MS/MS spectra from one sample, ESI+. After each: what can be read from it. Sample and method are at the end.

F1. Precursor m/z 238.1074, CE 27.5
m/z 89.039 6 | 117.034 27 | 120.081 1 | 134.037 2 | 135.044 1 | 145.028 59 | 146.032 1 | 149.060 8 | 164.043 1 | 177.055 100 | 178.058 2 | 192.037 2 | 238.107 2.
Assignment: The ion is C12H16NO4+. Likely class: Cinnamic acids and derivatives. Estimated probability 1.00.
Peak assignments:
  m/z 89.039 C7H5+
  m/z 117.034 C8H5O+
  m/z 145.028 C9H5O2+ (loss of C3H11NO2)
  m/z 149.060 C9H9O2+ (loss of C3H7NO2)
  m/z 177.055 C10H9O3+ (loss of C2H7NO)
  m/z 238.107 C12H16NO4+ (precursor)

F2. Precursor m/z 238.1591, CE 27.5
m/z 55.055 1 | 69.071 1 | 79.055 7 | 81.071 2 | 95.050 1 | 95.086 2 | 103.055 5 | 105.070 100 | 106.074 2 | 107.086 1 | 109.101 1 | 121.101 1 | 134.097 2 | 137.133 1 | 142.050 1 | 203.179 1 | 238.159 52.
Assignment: The ion is C17H20N+. Estimated probability 0.99.
Peak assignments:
  m/z 79.055 C6H7+
  m/z 103.055 C8H7+
  m/z 105.070 C8H9+
  m/z 238.159 C17H20N+ (precursor)

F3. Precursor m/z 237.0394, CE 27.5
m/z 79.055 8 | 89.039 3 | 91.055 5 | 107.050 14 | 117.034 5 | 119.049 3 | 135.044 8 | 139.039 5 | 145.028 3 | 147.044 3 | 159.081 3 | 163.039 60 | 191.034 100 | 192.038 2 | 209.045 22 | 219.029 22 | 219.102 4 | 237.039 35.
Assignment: Ion C11H9O6+, likely [M+H]+ of C11H8O6; structure open. Estimated probability 0.95.
Peak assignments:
  m/z 91.055 C7H7+
  m/z 107.050 C7H7O+
  m/z 117.034 C8H5O+
  m/z 135.044 C8H7O2+
  m/z 139.039 C7H7O3+ (loss of C4H2O3)
  m/z 163.039 C9H7O3+ (loss of C2H2O3)
  m/z 191.034 C10H7O4+ (loss of CH2O2)
  m/z 209.045 C10H9O5+ (loss of CO)
  m/z 219.029 C11H7O5+ (loss of H2O)
  m/z 237.039 C11H9O6+ (precursor)

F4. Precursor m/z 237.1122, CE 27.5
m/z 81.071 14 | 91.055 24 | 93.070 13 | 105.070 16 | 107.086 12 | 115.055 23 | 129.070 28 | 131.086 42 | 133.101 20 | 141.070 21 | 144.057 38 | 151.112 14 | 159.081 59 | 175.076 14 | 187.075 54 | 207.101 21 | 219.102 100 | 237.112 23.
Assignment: The ion is C13H17O4+. Estimated probability 1.00.
Peak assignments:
  m/z 81.071 C6H9+
  m/z 91.055 C7H7+
  m/z 93.070 C7H9+
  m/z 105.070 C8H9+
  m/z 107.086 C8H11+
  m/z 115.055 C9H7+
  m/z 129.070 C10H9+
  m/z 131.086 C10H11+
  m/z 133.101 C10H13+
  m/z 141.070 C11H9+ (loss of C2H8O4)
  m/z 144.057 C10H8O+•
  m/z 151.112 C10H15O+ (loss of C3H2O3)
  m/z 159.081 C11H11O+ (loss of C2H6O3)
  m/z 175.076 C11H11O2+ (loss of C2H6O2)
  m/z 187.075 C12H11O2+ (loss of CH6O2)
  m/z 207.101 C12H15O3+ (loss of CH2O)
  m/z 219.102 C13H15O3+ (loss of H2O)
  m/z 237.112 C13H17O4+ (precursor)

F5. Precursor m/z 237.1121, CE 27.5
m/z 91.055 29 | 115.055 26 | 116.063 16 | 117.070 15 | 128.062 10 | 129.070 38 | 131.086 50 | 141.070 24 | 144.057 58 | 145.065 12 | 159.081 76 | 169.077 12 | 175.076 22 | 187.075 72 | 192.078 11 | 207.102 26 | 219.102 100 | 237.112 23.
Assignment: The ion is C13H17O4+. Estimated probability 1.00.
Peak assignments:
  m/z 91.055 C7H7+
  m/z 115.055 C9H7+
  m/z 116.063 C9H8+•
  m/z 117.070 C9H9+
  m/z 128.062 C10H8+•
  m/z 129.070 C10H9+
  m/z 131.086 C10H11+
  m/z 141.070 C11H9+ (loss of C2H8O4)
  m/z 144.057 C10H8O+•
  m/z 145.065 C10H9O+ (loss of C3H8O3)
  m/z 159.081 C11H11O+ (loss of C2H6O3)
  m/z 175.076 C11H11O2+ (loss of C2H6O2)
  m/z 187.075 C12H11O2+ (loss of CH6O2)
  m/z 192.078 C11H12O3+•
  m/z 207.102 C12H15O3+ (loss of CH2O)
  m/z 219.102 C13H15O3+ (loss of H2O)
  m/z 237.112 C13H17O4+ (precursor)

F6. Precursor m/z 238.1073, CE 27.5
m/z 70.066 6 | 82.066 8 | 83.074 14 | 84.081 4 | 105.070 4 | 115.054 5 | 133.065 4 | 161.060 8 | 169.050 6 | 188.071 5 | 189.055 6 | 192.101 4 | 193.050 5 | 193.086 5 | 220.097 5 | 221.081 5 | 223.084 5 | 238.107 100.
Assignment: Ion C12H16NO4+, likely [M+H]+ of C12H15NO4; structure open. Estimated probability 0.91.
Peak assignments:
  m/z 70.066 C4H8N+
  m/z 82.066 C5H8N+
  m/z 84.081 C5H10N+
  m/z 105.070 C8H9+
  m/z 115.054 C9H7+
  m/z 133.065 C9H9O+
  m/z 161.060 C10H9O2+ (loss of C2H7NO2)
  m/z 169.050 C8H9O4+ (loss of C4H7N)
  m/z 188.071 C11H10NO2+ (loss of CH6O2)
  m/z 189.055 C11H9O3+ (loss of CH7NO)
  m/z 192.101 C11H14NO2+ (loss of CH2O2)
  m/z 193.050 C10H9O4+ (loss of C2H7N)
  m/z 193.086 C11H13O3+ (loss of CH3NO)
  m/z 220.097 C12H14NO3+ (loss of H2O)
  m/z 221.081 C12H13O4+ (loss of NH3)
  m/z 223.084 C11H13NO4+•
  m/z 238.107 C12H16NO4+ (precursor)

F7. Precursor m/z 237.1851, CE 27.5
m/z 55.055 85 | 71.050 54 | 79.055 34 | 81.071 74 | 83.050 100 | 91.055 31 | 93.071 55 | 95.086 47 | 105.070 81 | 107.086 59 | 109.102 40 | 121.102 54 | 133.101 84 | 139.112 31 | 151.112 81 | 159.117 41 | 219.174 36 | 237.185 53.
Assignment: The ion is C15H25O2+. Estimated probability 1.00.
Peak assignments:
  m/z 55.055 C4H7+
  m/z 71.050 C4H7O+
  m/z 79.055 C6H7+
  m/z 81.071 C6H9+
  m/z 83.050 C5H7O+
  m/z 91.055 C7H7+
  m/z 93.071 C7H9+
  m/z 95.086 C7H11+
  m/z 105.070 C8H9+
  m/z 107.086 C8H11+
  m/z 109.102 C8H13+
  m/z 121.102 C9H13+
  m/z 133.101 C10H13+
  m/z 139.112 C9H15O+ (loss of C6H10O)
  m/z 151.112 C10H15O+ (loss of C5H10O)
  m/z 159.117 C12H15+ (loss of C3H10O2)
  m/z 219.174 C15H23O+ (loss of H2O)
  m/z 237.185 C15H25O2+ (precursor)

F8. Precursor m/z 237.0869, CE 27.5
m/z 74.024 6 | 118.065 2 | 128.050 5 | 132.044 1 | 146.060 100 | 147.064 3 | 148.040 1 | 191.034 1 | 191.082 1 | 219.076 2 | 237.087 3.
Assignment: The ion is C11H13N2O4+. Estimated probability 0.99.
Candidates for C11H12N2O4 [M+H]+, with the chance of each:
  3-(3-hydroxy-2-oxo-2,3-dihydro-1H-indol-3-yl)-alanine, NC(CC1(O)C(=O)Nc2ccccc21)C(=O)O: 34%
  O=C(O)C(Cc1c[nH]c2ccc(O)cc12)NO: 6%
  Formylkynurenine, NC(CC(=O)c1ccccc1NC=O)C(=O)O: 4%
  something else: 56%
Peak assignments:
  m/z 74.024 C2H4NO2+
  m/z 128.050 C9H6N+
  m/z 146.060 C9H8NO+ (loss of C2H5NO3)
  m/z 237.087 C11H13N2O4+ (precursor)

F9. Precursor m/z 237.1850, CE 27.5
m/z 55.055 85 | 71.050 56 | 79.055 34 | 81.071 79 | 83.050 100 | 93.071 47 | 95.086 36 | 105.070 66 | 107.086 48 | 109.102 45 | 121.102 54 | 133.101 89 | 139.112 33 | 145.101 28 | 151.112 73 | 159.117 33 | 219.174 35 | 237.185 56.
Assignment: The ion is C15H25O2+. Estimated probability 1.00.
Peak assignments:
  m/z 55.055 C4H7+
  m/z 71.050 C4H7O+
  m/z 79.055 C6H7+
  m/z 81.071 C6H9+
  m/z 83.050 C5H7O+
  m/z 93.071 C7H9+
  m/z 95.086 C7H11+
  m/z 105.070 C8H9+
  m/z 107.086 C8H11+
  m/z 109.102 C8H13+
  m/z 121.102 C9H13+
  m/z 133.101 C10H13+
  m/z 139.112 C9H15O+ (loss of C6H10O)
  m/z 151.112 C10H15O+ (loss of C5H10O)
  m/z 159.117 C12H15+ (loss of C3H10O2)
  m/z 219.174 C15H23O+ (loss of H2O)
  m/z 237.185 C15H25O2+ (precursor)

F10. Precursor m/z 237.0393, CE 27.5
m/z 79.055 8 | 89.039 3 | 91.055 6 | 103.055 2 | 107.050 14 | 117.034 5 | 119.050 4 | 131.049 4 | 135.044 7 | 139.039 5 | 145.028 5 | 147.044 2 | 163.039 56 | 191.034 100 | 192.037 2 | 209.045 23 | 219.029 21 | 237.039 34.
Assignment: Ion C11H9O6+, likely [M+H]+ of C11H8O6; structure open. Estimated probability 0.95.
Peak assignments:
  m/z 91.055 C7H7+
  m/z 107.050 C7H7O+
  m/z 117.034 C8H5O+
  m/z 119.050 C8H7O+
  m/z 135.044 C8H7O2+
  m/z 139.039 C7H7O3+ (loss of C4H2O3)
  m/z 145.028 C9H5O2+ (loss of C2H4O4)
  m/z 163.039 C9H7O3+ (loss of C2H2O3)
  m/z 191.034 C10H7O4+ (loss of CH2O2)
  m/z 209.045 C10H9O5+ (loss of CO)
  m/z 219.029 C11H7O5+ (loss of H2O)
  m/z 237.039 C11H9O6+ (precursor)

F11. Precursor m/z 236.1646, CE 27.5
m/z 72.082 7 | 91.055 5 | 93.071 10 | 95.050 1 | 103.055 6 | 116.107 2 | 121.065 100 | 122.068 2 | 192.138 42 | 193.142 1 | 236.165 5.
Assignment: Ion C14H22NO2+, likely [M+H]+ of C14H21NO2; structure open. Likely class: Phenols. Estimated probability 0.94.
Peak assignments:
  m/z 72.082 C4H10N+
  m/z 91.055 C7H7+
  m/z 93.071 C7H9+
  m/z 103.055 C8H7+
  m/z 121.065 C8H9O+
  m/z 192.138 C12H18NO+ (loss of C2H4O)
  m/z 236.165 C14H22NO2+ (precursor)

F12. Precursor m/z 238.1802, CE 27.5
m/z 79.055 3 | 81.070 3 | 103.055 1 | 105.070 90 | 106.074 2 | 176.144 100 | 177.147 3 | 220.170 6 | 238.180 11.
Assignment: Ion C14H24NO2+, likely [M+H]+ of C14H23NO2; structure open. Estimated probability 0.93.
Peak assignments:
  m/z 105.070 C8H9+
  m/z 176.144 C12H18N+ (loss of C2H6O2)
  m/z 220.170 C14H22NO+ (loss of H2O)
  m/z 238.180 C14H24NO2+ (precursor)

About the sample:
Organism listed for the study: Persicaria chinensis
MS platform: Q Exactive
Title: Reference metabolome of Persicaria chinensis, several tissues, redundant spectra removed
